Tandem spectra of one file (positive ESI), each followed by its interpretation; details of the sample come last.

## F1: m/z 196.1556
70.066/0.03
84.045/0.03
84.081/0.04 (C5H10N+)
84.960/0.11
96.045/0.03
109.076/0.03
137.107/1.00 (C8H13N2+ (loss of CH5N3))
138.111/0.03
154.134/0.06 (C8H16N3+ (loss of CH2N2))
179.129/0.28 (C9H15N4+ (loss of NH3))
187.003/0.08
191.033/0.04
196.156/0.29 (C9H18N5+ (precursor))
Annotation: Ion C9H18N5+, likely [M+H]+ of C9H17N5; structure open. Retention 20 s.

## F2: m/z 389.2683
67.890/0.13
81.071/0.22 (C6H9+)
95.086/0.61 (C7H11+)
105.070/0.16 (C8H9+)
119.085/0.15 (C9H11+)
131.086/0.14 (C10H11+)
133.101/0.24 (C10H13+)
143.086/0.18 (C11H11+)
157.101/0.13 (C12H13+)
159.117/0.16 (C12H15+)
335.237/0.34 (C24H31O+ (loss of 3 H2O))
353.247/1.00 (C24H33O2+ (loss of 2 H2O))
371.219/0.16
371.259/0.79 (C24H35O3+ (loss of H2O))
Annotation: Level 3: related to the [M+H]+ ion of Carda-5,20(22)-dienolide, 3,14-dihydroxy-, (3beta,9xi)-, CC12CCC(O)CC1=CCC1C2CCC2(C)C(C3=CC(=O)OC3)CCC12O, with +CH4 (+16.0313 Da). Formula C24H36O4, [M+H]+. The formula is firmer than the structure. Retention 199 s.

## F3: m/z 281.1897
81.071/0.20 (C6H9+)
95.086/0.33 (C7H11+)
109.102/0.18 (C8H13+)
131.086/0.15 (C10H11+)
133.102/0.15 (C10H13+)
135.117/0.15 (C10H15+)
145.101/0.22 (C11H13+)
157.102/0.26 (C12H13+)
159.116/0.21 (C12H15+)
171.118/0.29 (C13H15+)
185.133/0.27 (C14H17+ (loss of C6H8O))
253.194/0.26
263.180/0.18 (C20H23+ (loss of H2O))
281.190/1.00 (C20H25O+ (precursor))
Annotation: The ion is C20H25O+. Class: Prenol lipids. Retention 237 s.

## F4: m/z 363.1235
99.045/0.02 (C5H7O2+)
102.983/0.01 (CH4NaO2S+)
133.101/0.01 (C10H13+)
165.091/0.01
201.128/0.01
215.143/0.02 (C15H19O+)
243.138/0.05 (C16H19O2+)
261.149/0.08 (C16H21O3+)
262.153/0.01
283.131/0.20 (C16H20NaO3+ (loss of CH4O2S))
284.134/0.01
363.124/1.00 (C17H24NaO5S+ (precursor))
Annotation: Ion C17H24NaO5S+, likely [M+Na]+ of C17H24O5S; structure open. This ion alone may not settle the call. Retention 264 s.

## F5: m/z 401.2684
81.070/0.14 (C6H9+)
93.070/0.10 (C7H9+)
95.086/0.13 (C7H11+)
107.086/0.09 (C8H11+)
121.101/0.13 (C9H13+)
149.097/0.09 (C10H13O+)
149.133/0.09 (C11H17+)
151.075/1.00 (C9H11O2+)
159.117/0.10 (C12H15+)
177.091/0.20 (C11H13O2+)
191.107/0.82 (C12H15O2+)
205.122/0.15 (C13H17O2+)
217.122/0.10
383.332/0.13
Annotation: Ion C25H37O4+, likely [M+H]+ of C25H36O4; structure open. Class: Prenol lipids. Retention 379 s.
Chance of each structure for C25H36O4 [M+H]+: 0.57 11'-carboxy-gamma-tocotrienol, CC(=CCCC1(C)CCc2cc(O)c(C)c(C)c2O1)CCC=C(C)CCC(=O)O; 0.43 none of these

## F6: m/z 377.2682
151.076/1.00 (C9H11O2+)
152.079/0.09
177.091/0.09 (C11H13O2+)
191.107/0.21 (C12H15O2+)
205.123/0.15 (C13H17O2+)
293.699/0.09
359.261/0.10
377.269/0.10 (C23H37O4+ (precursor))
Annotation: The ion is C23H37O4+. Class: Benzopyrans. Retention 406 s.

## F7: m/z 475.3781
81.070/0.23 (C6H9+)
93.070/0.10 (C7H9+)
95.086/0.25 (C7H11+)
107.086/0.16 (C8H11+)
109.102/0.45 (C8H13+)
121.102/0.09 (C9H13+)
123.117/1.00 (C9H15+)
135.117/0.15 (C10H15+)
149.133/0.21 (C11H17+)
151.113/0.10 (C10H15O+)
175.148/0.10 (C13H19+)
251.047/0.11
291.231/0.12
307.109/0.09
Annotation: The ion is C30H51O4+. Retention 475 s.

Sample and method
Species: Rattus norvegicus
Acquired on: Q Exactive
Study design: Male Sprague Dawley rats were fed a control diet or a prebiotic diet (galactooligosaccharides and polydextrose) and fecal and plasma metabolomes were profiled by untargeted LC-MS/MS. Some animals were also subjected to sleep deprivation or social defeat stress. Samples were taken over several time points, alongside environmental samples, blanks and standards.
Run details: material: feces; latitude and longitude as deposited: 42.06 N, 87.67 W; sleep: ad libitum; treatment: control diet; strain: Sprague Dawley; extract: methanol-water methanol-water (1:1); method: C18 reverse phase, positive mode, Q Exactive; time: time point 4
Project: ONR Primary - Stool and Plasma
